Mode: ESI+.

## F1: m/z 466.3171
101.0599 5
113.0598 4
123.0806 5
147.1168 6 C11H15+
158.0815 9 C7H12NO3+
159.1171 10 C12H15+
161.1329 10 C12H17+
173.1328 7 C13H17+
175.1483 5 C13H19+
185.1326 4 C14H17+
199.1484 5 C15H19+
209.1328 4 C16H17+
227.1437 4 C16H19O+
309.2578 5 C23H33+
319.2425 37 C24H31+
320.2457 8
337.2531 79 C24H33O+
338.2565 14
346.1967 7
355.2637 44 C24H35O2+
356.2670 8
373.2742 4
400.2850 7
412.2852 76 C26H38NO3+ (loss of 3 H2O)
413.2888 12
430.2957 100 C26H40NO4+ (loss of 2 H2O)
431.2987 20
448.3064 4
-> Formula C26H43NO6, ion [M+H]+. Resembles glycohyocholic acid (CC(CCC(=O)NCC(=O)O)C1CCC2C3C(O)C(O)C4CC(O)CCC4(C)C3CCC12C) but not peak for peak; possibly an isomer. Class: Lipids and lipid-like molecules > Steroids and steroid derivatives. Eluted at 4.9 min.

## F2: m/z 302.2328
101.0599 8 C5H9O2+
107.0857 8 C8H11+
109.1013 6 C8H13+
111.0806 7 C7H11O+
113.0599 5 C6H9O2+
115.0757 3
121.1014 22 C9H13+
123.0805 12 C8H11O+
123.1170 4 C9H15+
125.0598 4 C7H9O2+
125.0961 6 C8H13O+
127.0757 4 C7H11O2+
135.1169 7 C10H15+
137.1325 4
139.1119 4 C9H15O+
167.1070 6
177.1640 16 C13H21+
195.1747 10 C13H23O+
221.1544 3
238.2168 11 C15H28NO+ (loss of CH2O2 + H2O)
249.1489 3
249.2221 3
261.1100 14
261.1237 10
261.1604 6
266.2116 7 C16H28NO2+ (loss of 2 H2O)
284.2224 100 C16H30NO3+ (loss of H2O)
285.2260 17
-> Ion formula C16H32NO4+; adduct and structure open. Eluted at 4.8 min.

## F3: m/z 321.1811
120.0809 100
121.0842 6
128.1071 66 C7H14NO+
129.1103 3
131.0493 2 C9H7O+
132.1021 13
156.1021 16
162.0916 24
166.0865 99 C9H12NO2+
167.0898 6
190.0864 2
-> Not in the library, but it fragments like Valylphenylalanine (CC(C)C(N)C(=O)NC(Cc1ccccc1)C(=O)O) offset by +56.0262 = +C3H4O. Formula C17H24N2O4, [M+H]+. The scaffold is a hypothesis. Eluted at 4.0 min.

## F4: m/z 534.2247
103.0391 9 C4H7O3+
110.0715 5 C5H8N3+
114.0913 7 C6H12NO+
116.0708 6 C5H10NO2+
120.0810 34
128.1069 5 C7H14NO+
129.1021 5
131.0702 5 C6H11O3+
133.0861 38
136.0758 71 C8H10NO+
162.0916 11 C10H12NO+
177.1122 13
178.0865 89 C10H12NO2+
179.0896 10
182.0814 7 C9H12NO3+
183.1492 5 C10H19N2O+
213.1232 13 C10H17N2O3+
219.0211 5
229.1552 100 C11H21N2O3+
230.1581 15
263.1387 5 C14H19N2O3+
277.1546 17 C15H21N2O3+
279.1341 14 C14H19N2O4+
279.1494 10 C18H19N2O+
307.1442 18 C19H19N2O2+
325.1552 58 C19H21N2O3+
326.1594 7
329.1493 7 C18H21N2O4+
-> C29H32N3O7+; most likely C29H31N3O7 as [M+H]+. No structure assigned. Class: Polypeptides. Eluted at 3.8 min.

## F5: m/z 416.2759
101.0597 2
101.0711 9 C4H9N2O+
113.0598 3
123.0805 5 C8H11O+
129.0659 6 C5H9N2O2+
141.0658 3
147.0765 100 C5H11N2O3+
148.0797 3
173.0919 3
226.1801 2
242.2117 53 C14H28NO2+
243.2145 5
252.1961 40 C15H26NO2+
253.1990 3
265.1913 10 C15H25N2O2+
270.2067 15 C15H28NO3+
281.2227 8 C16H29N2O2+
309.2174 15 C17H29N2O3+
310.2197 2
354.2389 10 C18H32N3O4+ (loss of C2H6O2)
398.2655 14 C20H36N3O5+ (loss of H2O)
399.2679 2
-> C20H38N3O6+; most likely C20H37N3O6 as [M+H]+. No structure assigned. Class: Carboxylic acids and derivatives. Eluted at 5.8 min.

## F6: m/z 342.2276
106.0500 12 C3H8NO3+
121.1013 3
130.0500 9 C5H8NO3+
148.0606 35 C5H10NO4+
177.1640 3
236.2012 5 C15H26NO+
254.2119 3
282.2068 100 C16H28NO3+ (loss of C2H4O2)
283.2101 8
300.2173 7 C16H30NO4+ (loss of C2H2O)
-> Ion formula C18H32NO5+; adduct and structure open. Class: Carboxylic acids and derivatives. Eluted at 5.0 min.

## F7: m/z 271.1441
136.0996 4
225.1389 94 C15H17N2+ (loss of CH2O2)
226.1423 8
227.1544 100 C15H19N2+ (loss of CO2)
228.1580 9
253.1337 63 C16H17N2O+ (loss of H2O)
254.1371 6
271.1443 89 C16H19N2O2+ precursor
-> C16H19N2O2+; most likely C16H18N2O2 as [M+H]+. No structure assigned. Eluted at 4.8 min.

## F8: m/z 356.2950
100.0757 14 C5H10NO+
121.1014 9 C9H13+
133.1013 8 C10H13+
135.1169 18 C10H15+
147.1172 11 C11H15+
149.1326 15 C11H17+
161.1328 28 C12H17+
163.1118 9 C11H15O+
163.1482 8 C12H19+
175.1482 21 C13H19+
177.1275 9 C12H17O+
180.1385 6 C11H18NO+
185.1328 6 C14H17+
189.1641 10 C14H21+
194.1541 6 C12H20NO+
199.1483 8 C15H19+
201.1639 25 C15H21+
203.1431 12 C14H19O+
211.1482 7 C16H19+
215.1799 23 C16H23+
220.1698 7 C14H22NO+
229.1587 6 C16H21O+
243.2113 7 C18H27+
321.2579 41 C24H33+ (loss of H2O + NH3)
322.2616 7
339.2686 88 C24H35O+ (loss of NH3)
340.2722 11
356.2953 100 C24H38NO+ precursor
-> Ion formula C24H38NO+; adduct and structure open. Eluted at 5.2 min.

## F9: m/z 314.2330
102.0551 49 C4H8NO2+
120.0656 100
121.0690 3
121.1013 3
177.1640 3
268.2275 4
296.2223 25 C17H30NO3+ (loss of H2O)
297.2258 3
314.2330 8 C17H32NO4+ precursor
-> Ion formula C17H32NO4+; adduct and structure open. Class: Carboxylic acids and derivatives. Eluted at 4.5 min.

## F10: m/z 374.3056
100.0758 11
130.0501 5
135.1169 8 C10H15+
147.1170 6 C11H15+
148.0606 6
149.1326 5 C11H17+
161.1326 13 C12H17+
168.1384 4
175.1484 12 C13H19+
180.1385 5 C11H18NO+
189.1274 4
189.1640 6 C14H21+
201.1639 11 C15H21+
203.1432 5 C14H19O+
203.1798 4 C15H23+
215.1797 7 C16H23+
220.1698 6 C14H22NO+
229.1590 4 C16H21O+
239.1801 4
257.1899 4
276.2326 6
321.2579 37 C24H33+ (loss of 2 H2O + NH3)
322.2614 5
339.2686 76 C24H35O+ (loss of H2O + NH3)
340.2715 10
356.2951 100 C24H38NO+ (loss of H2O)
357.2986 16
374.3057 5 C24H40NO2+ precursor
-> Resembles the [M+H-H2O]+ spectrum of Hyodeoxycholic acid (CC(CCC(=O)O)C1CCC2C3CC(O)C4CC(O)CCC4(C)C3CCC12C, m/z 375.2894); the precursor differs by +HN -O. Ion formula C24H40NO2+. The formula is firmer than the structure. Eluted at 5.2 min.

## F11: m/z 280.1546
120.0809 100
121.0841 4
166.0865 49 C9H12NO2+
167.0898 3
234.1491 24 C14H20NO2+ (loss of CH2O2)
235.1527 2
239.0891 3
-> Ion formula C15H22NO4+; adduct and structure open. Class: Carboxylic acids and derivatives. Eluted at 4.6 min.

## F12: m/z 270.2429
100.0758 9 C5H10NO+
107.0856 11 C8H11+
109.1013 35 C8H13+
111.0805 8 C7H11O+
114.0915 13 C6H12NO+
119.0857 13 C9H11+
121.1013 28 C9H13+
123.1170 28 C9H15+
125.0962 12 C8H13O+
128.1072 11 C7H14NO+
133.1013 16 C10H13+
135.1169 36 C10H15+
137.1327 23 C10H17+
139.1118 14 C9H15O+
142.1228 10 C8H16NO+
147.1170 22 C11H15+
149.1326 15
151.1483 18 C11H19+
156.1385 13 C9H18NO+
161.1327 21
170.1541 10 C10H20NO+
175.1485 12 C13H19+ (loss of C3H13NO2)
217.1954 92 C16H25+ (loss of 2 H2O + NH3)
218.1989 9
235.2059 100 C16H27O+ (loss of H2O + NH3)
236.2093 12
252.2325 66 C16H30NO+ (loss of H2O)
270.2428 10 C16H32NO2+ precursor
-> Ion formula C16H32NO2+; adduct and structure open. Eluted at 4.3 min.

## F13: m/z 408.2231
101.0598 10 C5H9O2+
105.0547 15 C4H9O3+
113.0597 14 C6H9O2+
115.0755 8 C6H11O2+
120.0809 14
123.0803 11 C8H11O+
131.0703 5 C6H11O3+
145.0973 14
155.0705 100 C8H11O3+
156.0741 7
156.1022 12 C8H14NO2+
173.0809 76 C8H13O4+
191.0915 49 C8H15O5+
192.1384 5 C12H18NO+
223.1230 7
233.1324 21
234.1488 6
235.0559 7
241.1072 6
259.1180 50 C12H19O6+
277.1289 22 C12H21O7+
310.0399 5
311.0426 13
318.0375 10
341.0532 6
344.0223 17
345.1842 12
350.0811 15
-> C18H34NO9+; most likely C18H30O9 as [M+NH4]+. No structure assigned. Eluted at 4.0 min.

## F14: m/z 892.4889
110.0714 51 C5H8N3+
179.0927 7 C8H11N4O+
207.0882 6 C9H11N4O2+
225.0987 12 C9H13N4O3+
257.1248 11 C10H17N4O4+
266.1251 13 C11H16N5O3+
323.2338 9 C18H31N2O3+
335.1465 8
353.1574 9
359.1469 8
394.1839 37
412.1944 6
463.2052 8
464.1888 9
481.2161 25
552.2532 6
592.2475 7 C24H34N9O9+
608.3788 7
609.2747 43 C24H37N10O9+
610.2772 5
618.3618 23
636.3724 14
653.3981 14
764.4302 18 C35H58N9O10+
765.4368 6
874.4781 11 C40H64N11O11+ (loss of H2O)
875.4666 13
892.4891 100 C40H66N11O12+ precursor
-> C40H66N11O12+; most likely C40H65N11O12 as [M+H]+. No structure assigned. Class: Peptidomimetics. Eluted at 5.1 min.

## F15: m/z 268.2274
105.0700 7 C8H9+
107.0856 14 C8H11+
109.1013 46 C8H13+
111.0806 10 C7H11O+
119.0857 10 C9H11+
121.1013 27 C9H13+
123.1169 16 C9H15+
125.0962 9 C8H13O+
133.1013 29 C10H13+
135.1169 21 C10H15+
137.0963 9 C9H13O+
145.1013 16 C11H13+
147.1170 9 C11H15+
149.1327 14 C11H17+
151.1120 14 C10H15O+
159.1171 18
169.1226 6 C10H17O2+ (loss of C6H13N)
173.1328 9 C13H17+ (loss of C3H13NO2)
175.1484 27 C13H19+ (loss of C3H11NO2)
187.1483 8 C14H19+ (loss of C2H11NO2)
193.1589 17 C13H21O+ (loss of C3H9NO)
195.1382 5 C12H19O2+ (loss of C4H11N)
215.1798 66 C16H23+ (loss of 2 H2O + NH3)
216.1830 6
233.1903 36 C16H25O+ (loss of H2O + NH3)
251.2008 100 C16H27O2+ (loss of NH3)
252.2044 9
268.2274 19 C16H30NO2+ precursor
-> Ion formula C16H30NO2+; adduct and structure open. Eluted at 4.4 min.

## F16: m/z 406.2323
120.0809 10
123.0805 1
129.1022 3
138.0528 1
142.0864 1
147.1129 1
190.0863 3 C11H12NO2+
196.0943 2 C8H15NNaO3+
223.1232 6 C15H15N2+
245.1649 4 C15H21N2O+
254.0264 1
286.0163 1
289.1547 6 C16H21N2O3+
293.1474 39 C13H22N2NaO4+
294.1506 2
295.0533 2
296.0611 1
300.0317 1
310.0401 11
317.0348 6
321.0327 2
339.0426 1
340.0506 2
384.0413 1
406.2318 100 C19H33N3NaO5+ precursor
-> C19H33N3NaO5+; most likely C19H33N3O5 as [M+Na]+. No structure assigned. Eluted at 4.0 min.

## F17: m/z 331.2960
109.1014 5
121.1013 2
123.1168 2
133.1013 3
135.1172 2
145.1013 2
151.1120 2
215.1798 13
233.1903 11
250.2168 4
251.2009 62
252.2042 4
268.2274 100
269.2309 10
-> Not annotated. Eluted at 4.4 min.

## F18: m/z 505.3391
110.0714 4
120.0810 52
121.0845 3
129.1023 9
130.0654 4
132.1021 4
166.0863 9 C9H12NO2+
197.1288 3
199.1807 79 C11H23N2O+
200.1842 6
207.0221 2
227.1757 100 C12H23N2O2+
228.1791 8
229.1543 3
230.1053 3
233.1652 12 C14H21N2O+
261.1601 9 C15H21N2O2+
279.1707 79 C15H23N2O3+
280.1738 10
297.2990 3
314.6950 3
353.1172 2
385.1778 6
392.1931 3
393.1938 3
398.4274 3
415.5084 3
466.0179 3
-> C27H45N4O5+; most likely C27H44N4O5 as [M+H]+. No structure assigned. Class: Polypeptides. Eluted at 4.0 min.

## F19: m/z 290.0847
103.0214 14 C4H7OS+
156.0811 4 C11H10N+
168.0810 10 C12H10N+
170.0966 12 C12H12N+
180.0809 5 C13H10N+
181.0650 3
185.0838 3
196.0759 15 C13H10NO+ (loss of C2H6O2S)
197.0847 2
198.0915 100 C13H12NO+ (loss of C2H4O2S)
199.0948 7
212.0708 3
224.0709 10 C14H10NO2+ (loss of CH6OS)
242.0815 24 C14H12NO3+ (loss of CH4S)
246.0950 15 C14H16NOS+ (loss of CO2)
272.0743 18 C15H14NO2S+ (loss of H2O)
-> C15H16NO3S+; most likely C15H15NO3S as [M+H]+. No structure assigned. Eluted at 4.1 min.

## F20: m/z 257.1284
211.1232 51 C14H15N2+ (loss of CH2O2)
212.1267 4
213.1389 32 C14H17N2+ (loss of CO2)
214.1424 2
239.1182 100 C15H15N2O+ (loss of H2O)
240.1216 8
257.1287 33 C15H17N2O2+ precursor
-> Ion formula C15H17N2O2+; adduct and structure open. Eluted at 4.6 min.

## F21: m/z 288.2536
107.0856 7 C8H11+
109.1013 19 C8H13+
111.1169 5 C8H15+
114.0914 7
121.1013 18 C9H13+
123.1169 16 C9H15+
125.0963 5 C8H13O+
128.1071 10
133.1013 9 C10H13+
135.1169 21 C10H15+
137.1326 17 C10H17+
139.1119 8 C9H15O+
142.1228 10
147.1170 11 C11H15+
149.1327 7 C11H17+
151.1483 11 C11H19+
153.1276 6 C10H17O+
156.1385 12 C9H18NO+
161.1328 12
170.1541 7 C10H20NO+
175.1484 6 C13H19+
217.1954 75 C16H25+ (loss of H9NO3)
218.1988 6
235.2059 100 C16H27O+ (loss of 2 H2O + NH3)
236.2093 9
252.2325 84 C16H30NO+ (loss of 2 H2O)
253.2359 8
270.2431 6 C16H32NO2+ (loss of H2O)
-> Ion formula C16H34NO3+; adduct and structure open. Eluted at 4.3 min.

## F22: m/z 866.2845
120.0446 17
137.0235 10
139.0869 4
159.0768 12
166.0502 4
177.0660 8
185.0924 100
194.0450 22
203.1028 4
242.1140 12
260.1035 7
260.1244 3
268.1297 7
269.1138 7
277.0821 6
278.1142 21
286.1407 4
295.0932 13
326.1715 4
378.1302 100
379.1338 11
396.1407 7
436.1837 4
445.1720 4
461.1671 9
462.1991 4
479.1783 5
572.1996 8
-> Unassigned. Eluted at 4.1 min.

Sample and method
Organism: Bacillus sp. BC15
Acquired on: Q Exactive
This injection: method: C18 reverse phase, positive mode, Q Exactive; medium: R2A; material: culture supernatant; strain: Bacillus sp. BC15; extract: methanol-water (1:1)
Study: Populus trees 153 microbial isolates
Tags: Populus tree, Plant-microbiome
Accession: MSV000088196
